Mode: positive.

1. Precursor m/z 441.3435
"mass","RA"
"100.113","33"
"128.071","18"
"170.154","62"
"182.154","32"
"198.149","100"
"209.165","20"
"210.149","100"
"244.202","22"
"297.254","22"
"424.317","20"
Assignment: Likely formula C23H44N4O4 ([M+H]+, ion C23H45N4O4+). (p = 0.98). Elutes at 5.2 min.
Assigned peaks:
- m/z 244.202 C12H26N3O2+
- m/z 210.149 C12H20NO2+
- m/z 209.165 C12H21N2O+
- m/z 198.149 C11H20NO2+
- m/z 182.154 C11H20NO+
- m/z 170.154 C10H20NO+
- m/z 128.071 C6H10NO2+
- m/z 100.113 C6H14N+

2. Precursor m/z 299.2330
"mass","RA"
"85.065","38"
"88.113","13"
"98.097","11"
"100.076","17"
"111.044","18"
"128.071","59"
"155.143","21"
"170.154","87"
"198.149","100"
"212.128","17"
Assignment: The ion is C16H31N2O3+. (p = 0.97). Elutes at 5.6 min.
Assigned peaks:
- m/z 212.128 C11H18NO3+
- m/z 198.149 C11H20NO2+
- m/z 170.154 C10H20NO+
- m/z 155.143 C10H19O+
- m/z 128.071 C6H10NO2+
- m/z 111.044 C6H7O2+
- m/z 100.076 C5H10NO+
- m/z 98.097 C6H12N+
- m/z 88.113 C5H14N+
- m/z 85.065 C5H9O+

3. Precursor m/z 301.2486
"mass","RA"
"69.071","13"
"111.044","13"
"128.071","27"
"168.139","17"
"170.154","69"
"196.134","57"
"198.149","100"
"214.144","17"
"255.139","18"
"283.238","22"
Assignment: Likely formula C16H32N2O3 ([M+H]+, ion C16H33N2O3+). (p = 0.97). Elutes at 5.3 min.
Assigned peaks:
- m/z 283.238 C16H31N2O2+
- m/z 214.144 C11H20NO3+
- m/z 198.149 C11H20NO2+
- m/z 170.154 C10H20NO+
- m/z 168.139 C10H18NO+
- m/z 128.071 C6H10NO2+
- m/z 111.044 C6H7O2+
- m/z 69.071 C5H9+

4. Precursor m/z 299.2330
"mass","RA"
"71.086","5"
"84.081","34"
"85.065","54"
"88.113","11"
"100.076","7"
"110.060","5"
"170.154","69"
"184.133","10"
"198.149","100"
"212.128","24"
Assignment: Likely formula C16H30N2O3 ([M+H]+, ion C16H31N2O3+). (p = 0.91). Elutes at 5.1 min.
Assigned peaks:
- m/z 212.128 C11H18NO3+
- m/z 198.149 C11H20NO2+
- m/z 184.133 C10H18NO2+
- m/z 170.154 C10H20NO+
- m/z 110.060 C6H8NO+
- m/z 100.076 C5H10NO+
- m/z 88.113 C5H14N+
- m/z 85.065 C5H9O+
- m/z 84.081 C5H10N+
- m/z 71.086 C5H11+

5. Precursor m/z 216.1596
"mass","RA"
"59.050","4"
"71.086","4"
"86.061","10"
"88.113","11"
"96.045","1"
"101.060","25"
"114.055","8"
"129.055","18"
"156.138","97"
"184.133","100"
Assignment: Likely formula C11H21NO3 ([M+H]+, ion C11H22NO3+). Likely class: Fatty Acyls. (p = 1.00). Elutes at 5.8 min.
Assigned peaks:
- m/z 184.133 C10H18NO2+
- m/z 156.138 C9H18NO+
- m/z 129.055 C6H9O3+
- m/z 114.055 C5H8NO2+
- m/z 101.060 C5H9O2+
- m/z 88.113 C5H14N+
- m/z 86.061 C4H8NO+
- m/z 71.086 C5H11+
- m/z 59.050 C3H7O+

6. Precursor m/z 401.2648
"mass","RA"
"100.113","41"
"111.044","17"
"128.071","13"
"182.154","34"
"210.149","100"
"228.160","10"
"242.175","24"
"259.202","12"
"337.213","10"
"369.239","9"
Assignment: Likely formula C20H36N2O6 ([M+H]+, ion C20H37N2O6+). Likely class: Fatty Acyls. (p = 1.00). Elutes at 5.7 min.
Candidates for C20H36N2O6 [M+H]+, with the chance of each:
- COC(=O)CCCCC(=O)NCCCCCCNC(=O)CCCCC(=O)OC: 0.24
- O=C(O)CCCCCC(=O)NCCCCCCNC(=O)CCCCCC(=O)O: 0.03
- none of these: 0.73
Assigned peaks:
- m/z 337.213 C18H29N2O4+
- m/z 242.175 C13H24NO3+
- m/z 228.160 C12H22NO3+
- m/z 210.149 C12H20NO2+
- m/z 182.154 C11H20NO+
- m/z 128.071 C6H10NO2+
- m/z 111.044 C6H7O2+
- m/z 100.113 C6H14N+

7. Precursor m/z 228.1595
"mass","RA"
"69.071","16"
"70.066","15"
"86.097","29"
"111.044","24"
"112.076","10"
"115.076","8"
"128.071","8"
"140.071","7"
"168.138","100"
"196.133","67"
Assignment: The ion is C12H22NO3+. Likely class: Fatty Acyls. (p = 1.00). Elutes at 5.6 min.
Assigned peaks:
- m/z 196.133 C11H18NO2+
- m/z 168.138 C10H18NO+
- m/z 140.071 C7H10NO2+
- m/z 128.071 C6H10NO2+
- m/z 115.076 C6H11O2+
- m/z 112.076 C6H10NO+
- m/z 111.044 C6H7O2+
- m/z 86.097 C5H12N+
- m/z 70.066 C4H8N+
- m/z 69.071 C5H9+

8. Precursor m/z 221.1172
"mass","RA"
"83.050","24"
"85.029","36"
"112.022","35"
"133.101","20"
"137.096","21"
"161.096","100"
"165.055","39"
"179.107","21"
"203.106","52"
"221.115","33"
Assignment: The ion is C13H17O3+. (p = 1.00). Elutes at 5.8 min.
Candidates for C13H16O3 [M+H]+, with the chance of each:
- CC(=O)C=CC12OC1(C)C=CC(=O)C2(C)C: 0.18
- none of these: 0.82
Assigned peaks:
- m/z 203.106 C13H15O2+
- m/z 179.107 C11H15O2+
- m/z 165.055 C9H9O3+
- m/z 161.096 C11H13O+
- m/z 137.096 C9H13O+
- m/z 133.101 C10H13+
- m/z 85.029 C4H5O2+
- m/z 83.050 C5H7O+

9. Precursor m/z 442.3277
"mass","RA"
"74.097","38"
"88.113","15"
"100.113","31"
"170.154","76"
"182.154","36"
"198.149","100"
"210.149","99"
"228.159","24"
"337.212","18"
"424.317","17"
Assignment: Likely formula C23H43N3O5 ([M+H]+, ion C23H44N3O5+). (p = 0.97). Elutes at 5.8 min.
Assigned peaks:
- m/z 228.159 C12H22NO3+
- m/z 210.149 C12H20NO2+
- m/z 198.149 C11H20NO2+
- m/z 182.154 C11H20NO+
- m/z 170.154 C10H20NO+
- m/z 100.113 C6H14N+
- m/z 88.113 C5H14N+
- m/z 74.097 C4H12N+

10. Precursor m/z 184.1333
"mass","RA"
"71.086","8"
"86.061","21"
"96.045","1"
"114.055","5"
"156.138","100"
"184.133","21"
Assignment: The ion is C10H18NO2+. (p = 1.00). Elutes at 5.8 min.
Assigned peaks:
- m/z 184.133 precursor
- m/z 156.138 C9H18NO+
- m/z 114.055 C5H8NO2+
- m/z 86.061 C4H8NO+
- m/z 71.086 C5H11+

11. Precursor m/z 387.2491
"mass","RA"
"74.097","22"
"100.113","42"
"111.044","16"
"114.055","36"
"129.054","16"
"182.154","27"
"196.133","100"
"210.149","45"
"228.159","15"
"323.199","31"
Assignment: Likely formula C19H34N2O6 ([M+H]+, ion C19H35N2O6+). (p = 0.95). Elutes at 5.3 min.
Assigned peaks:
- m/z 210.149 C12H20NO2+
- m/z 196.133 C11H18NO2+
- m/z 182.154 C11H20NO+
- m/z 129.054 C6H9O3+
- m/z 114.055 C5H8NO2+
- m/z 111.044 C6H7O2+
- m/z 100.113 C6H14N+
- m/z 74.097 C4H12N+

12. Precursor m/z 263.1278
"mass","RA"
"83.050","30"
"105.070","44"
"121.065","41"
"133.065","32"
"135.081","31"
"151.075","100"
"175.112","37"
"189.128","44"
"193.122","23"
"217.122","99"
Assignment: The ion is C15H19O4+. (p = 1.00). Elutes at 5.6 min.
Assigned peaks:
- m/z 217.122 C14H17O2+
- m/z 193.122 C12H17O2+
- m/z 189.128 C13H17O+
- m/z 175.112 C12H15O+
- m/z 151.075 C9H11O2+
- m/z 135.081 C9H11O+
- m/z 133.065 C9H9O+
- m/z 121.065 C8H9O+
- m/z 105.070 C8H9+
- m/z 83.050 C5H7O+

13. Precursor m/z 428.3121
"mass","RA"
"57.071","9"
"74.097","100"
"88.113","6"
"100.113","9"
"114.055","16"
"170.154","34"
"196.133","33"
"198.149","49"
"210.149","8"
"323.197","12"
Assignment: Likely formula C22H41N3O5 ([M+H]+, ion C22H42N3O5+). Likely class: Fatty Acyls. (p = 0.97). Elutes at 5.5 min.
Assigned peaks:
- m/z 210.149 C12H20NO2+
- m/z 198.149 C11H20NO2+
- m/z 196.133 C11H18NO2+
- m/z 170.154 C10H20NO+
- m/z 114.055 C5H8NO2+
- m/z 100.113 C6H14N+
- m/z 88.113 C5H14N+
- m/z 74.097 C4H12N+
- m/z 57.071 C4H9+

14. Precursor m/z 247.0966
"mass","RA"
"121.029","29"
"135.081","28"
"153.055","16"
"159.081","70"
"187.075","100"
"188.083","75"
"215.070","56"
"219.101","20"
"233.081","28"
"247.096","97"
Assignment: The ion is C14H15O4+. (p = 1.00). Elutes at 5.4 min.
Assigned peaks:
- m/z 247.096 precursor
- m/z 233.081 C13H13O4+
- m/z 215.070 C13H11O3+
- m/z 188.083 C12H12O2+•
- m/z 187.075 C12H11O2+
- m/z 159.081 C11H11O+
- m/z 153.055 C8H9O3+
- m/z 135.081 C9H11O+
- m/z 121.029 C7H5O2+

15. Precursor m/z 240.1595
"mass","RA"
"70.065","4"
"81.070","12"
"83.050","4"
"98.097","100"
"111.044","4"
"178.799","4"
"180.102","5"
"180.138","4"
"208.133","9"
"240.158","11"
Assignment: The ion is C13H22NO3+. (p = 1.00). Elutes at 5.6 min.
Assigned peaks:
- m/z 240.158 precursor
- m/z 208.133 C12H18NO2+
- m/z 180.138 C11H18NO+
- m/z 180.102 C10H14NO2+
- m/z 98.097 C6H12N+
- m/z 81.070 C6H9+
- m/z 70.065 C4H8N+

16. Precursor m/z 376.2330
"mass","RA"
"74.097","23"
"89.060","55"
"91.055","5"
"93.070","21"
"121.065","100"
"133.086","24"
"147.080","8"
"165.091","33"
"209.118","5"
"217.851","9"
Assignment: The ion is C18H34NO7+. Likely class: Phenol ethers. (p = 1.00). Elutes at 5.8 min.
Assigned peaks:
- m/z 165.091 C10H13O2+
- m/z 147.080 C10H11O+
- m/z 133.086 C6H13O3+
- m/z 121.065 C8H9O+
- m/z 93.070 C7H9+
- m/z 91.055 C7H7+
- m/z 89.060 C4H9O2+

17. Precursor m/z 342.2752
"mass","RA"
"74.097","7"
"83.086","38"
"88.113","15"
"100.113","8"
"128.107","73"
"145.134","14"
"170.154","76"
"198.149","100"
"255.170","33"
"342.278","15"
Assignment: The ion is C18H36N3O3+. (p = 0.99). Elutes at 5.3 min.
Assigned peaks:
- m/z 342.278 precursor
- m/z 255.170 C13H23N2O3+
- m/z 198.149 C11H20NO2+
- m/z 170.154 C10H20NO+
- m/z 145.134 C7H17N2O+
- m/z 128.107 C7H14NO+
- m/z 100.113 C6H14N+
- m/z 88.113 C5H14N+
- m/z 83.086 C6H11+
- m/z 74.097 C4H12N+

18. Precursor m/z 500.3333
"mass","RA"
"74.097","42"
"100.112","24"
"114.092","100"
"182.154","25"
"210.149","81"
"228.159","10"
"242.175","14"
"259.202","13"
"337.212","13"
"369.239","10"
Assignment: Likely formula C25H45N3O7 ([M+H]+, ion C25H46N3O7+). Likely class: Fatty Acyls. (p = 0.97). Elutes at 5.2 min.
Assigned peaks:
- m/z 369.239 C19H33N2O5+
- m/z 259.202 C13H27N2O3+
- m/z 242.175 C13H24NO3+
- m/z 228.159 C12H22NO3+
- m/z 210.149 C12H20NO2+
- m/z 182.154 C11H20NO+
- m/z 114.092 C6H12NO+
- m/z 100.112 C6H14N+
- m/z 74.097 C4H12N+

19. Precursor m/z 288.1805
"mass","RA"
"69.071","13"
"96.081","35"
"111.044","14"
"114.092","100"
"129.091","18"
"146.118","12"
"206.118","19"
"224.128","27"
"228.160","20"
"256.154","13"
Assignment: Likely formula C14H25NO5 ([M+H]+, ion C14H26NO5+). Likely class: Fatty Acyls. (p = 1.00). Elutes at 5.4 min.
Candidates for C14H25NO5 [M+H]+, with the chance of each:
- COC(=O)CCCCCNC(=O)CCCCCC(=O)O (in silico): 0.10
- COC(=O)CCCCCNC(=O)CCCCC(=O)OC (in silico): 0.05
- none of these: 0.85
Assigned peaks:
- m/z 256.154 C13H22NO4+
- m/z 228.160 C12H22NO3+
- m/z 224.128 C12H18NO3+
- m/z 206.118 C12H16NO2+
- m/z 146.118 C7H16NO2+
- m/z 129.091 C7H13O2+
- m/z 114.092 C6H12NO+
- m/z 111.044 C6H7O2+
- m/z 96.081 C6H10N+
- m/z 69.071 C5H9+

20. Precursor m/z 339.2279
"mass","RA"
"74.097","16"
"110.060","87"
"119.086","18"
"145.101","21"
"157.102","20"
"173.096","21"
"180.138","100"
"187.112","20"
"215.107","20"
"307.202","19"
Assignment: The ion is C18H31N2O4+. Another ion of the same compound would help confirm this. (p = 0.92). Elutes at 5.7 min.
Assigned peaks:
- m/z 307.202 C17H27N2O3+
- m/z 180.138 C11H18NO+
- m/z 173.096 C12H13O+
- m/z 157.102 C12H13+
- m/z 145.101 C11H13+
- m/z 119.086 C9H11+
- m/z 110.060 C6H8NO+
- m/z 74.097 C4H12N+

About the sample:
Source given for the study: environmental samples
Instrument: Q Exactive HF
Preparation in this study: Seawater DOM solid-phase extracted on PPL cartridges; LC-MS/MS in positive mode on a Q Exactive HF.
Run details: method: LC-MS/MS positive mode, Q Exactive HF; setting: incubation experiment E3; material: seawater dissolved organic matter; extract: PPL solid-phase extraction
Project: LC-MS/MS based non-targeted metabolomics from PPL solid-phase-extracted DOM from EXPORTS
